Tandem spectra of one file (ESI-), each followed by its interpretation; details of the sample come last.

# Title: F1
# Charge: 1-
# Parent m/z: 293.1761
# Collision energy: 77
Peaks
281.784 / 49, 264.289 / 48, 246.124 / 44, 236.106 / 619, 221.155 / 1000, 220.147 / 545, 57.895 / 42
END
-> The ion is best explained as C17H25O4-. Elutes at 421 s.
Peaks: 236.106: C13H16O4-•; 221.155: C14H21O2-; 220.147: C14H20O2-•

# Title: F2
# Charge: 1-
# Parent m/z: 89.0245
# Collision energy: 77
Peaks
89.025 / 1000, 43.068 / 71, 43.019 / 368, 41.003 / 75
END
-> The ion is C3H5O3-. Elutes at 428 s.
Peaks: 89.025: C3H5O3- precursor; 43.019: C2H3O-; 41.003: C2HO-

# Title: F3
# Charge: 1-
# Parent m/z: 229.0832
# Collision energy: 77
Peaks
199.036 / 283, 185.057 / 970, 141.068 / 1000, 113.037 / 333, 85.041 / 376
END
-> Likely formula C9H14N2O5 ([M-H]-, ion C9H13N2O5-). Elutes at 437 s.
Peaks: 199.036: C7H7N2O5-; 185.057: C7H9N2O4-; 141.068: C6H9N2O2-; 85.041: C3H5N2O-

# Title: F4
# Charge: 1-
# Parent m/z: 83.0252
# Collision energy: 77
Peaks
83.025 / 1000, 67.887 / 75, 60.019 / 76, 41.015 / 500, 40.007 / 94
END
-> The ion is C3H3N2O-. Elutes at 437 s.
Structure candidates for C3H4N2O [M-H]-, most likely first: 28% 1,3-Dihydroimidazol-2-one, O=c1[nH]cc[nH]1; 6% 4H-1,3-oxazol-5-imine, N=C1CN=CO1; 6% Cyanoacetamide, N#CCC(N)=O; 60% none of these

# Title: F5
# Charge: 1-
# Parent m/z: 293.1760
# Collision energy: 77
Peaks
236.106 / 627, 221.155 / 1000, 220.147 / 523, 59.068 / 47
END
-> Likely formula C17H26O4 ([M-H]-, ion C17H25O4-). Elutes at 436 s.
Structure candidates for C17H26O4 [M-H]-, most likely first: 36% CC(C)(C)C1=CC(O)(CCC(=O)O)C=C(C(C)(C)C)C1=O; 4% CCOC(=O)C1=CC(O)(C(C)(C)C)C(=O)C(C(C)(C)C)=C1; 4% (3,5-ditert-butyl-4-hydroxyphenyl) 3-hydroxypropanoate, CC(C)(C)c1cc(OC(=O)CCO)cc(C(C)(C)C)c1O; 56% none of these
Peaks: 236.106: C13H16O4-•; 221.155: C14H21O2-; 220.147: C14H20O2-•

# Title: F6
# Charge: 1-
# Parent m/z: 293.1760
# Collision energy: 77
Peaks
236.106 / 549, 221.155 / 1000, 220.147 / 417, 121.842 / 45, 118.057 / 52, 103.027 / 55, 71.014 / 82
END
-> The ion is C17H25O4-. Elutes at 428 s.
Peaks: 236.106: C13H16O4-•; 221.155: C14H21O2-; 220.147: C14H20O2-•; 71.014: C3H3O2-

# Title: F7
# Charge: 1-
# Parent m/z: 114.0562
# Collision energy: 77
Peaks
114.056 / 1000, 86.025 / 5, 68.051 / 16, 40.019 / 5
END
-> The ion is C5H8NO2-. Elutes at 435 s.
Peaks: 114.056: C5H8NO2- precursor; 86.025: C3H4NO2-; 68.051: C4H6N-; 40.019: C2H2N-

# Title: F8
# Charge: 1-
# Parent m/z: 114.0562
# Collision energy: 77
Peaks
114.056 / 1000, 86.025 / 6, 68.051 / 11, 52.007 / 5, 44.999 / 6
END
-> The ion is C5H8NO2-. Elutes at 438 s.
Peaks: 114.056: C5H8NO2- precursor; 86.025: C3H4NO2-; 68.051: C4H6N-; 44.999: CHO2-

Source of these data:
Organism or sample type: Escherichia coli
Acquired on: Thermo Orbitrap Exploris 240
Preparation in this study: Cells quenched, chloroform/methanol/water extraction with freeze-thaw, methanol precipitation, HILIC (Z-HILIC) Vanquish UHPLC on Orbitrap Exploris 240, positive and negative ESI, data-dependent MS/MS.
Strain: clinical isolate
Time: 0 h
Dose: 4x MIC
Material: bacterial cell pellet
Study: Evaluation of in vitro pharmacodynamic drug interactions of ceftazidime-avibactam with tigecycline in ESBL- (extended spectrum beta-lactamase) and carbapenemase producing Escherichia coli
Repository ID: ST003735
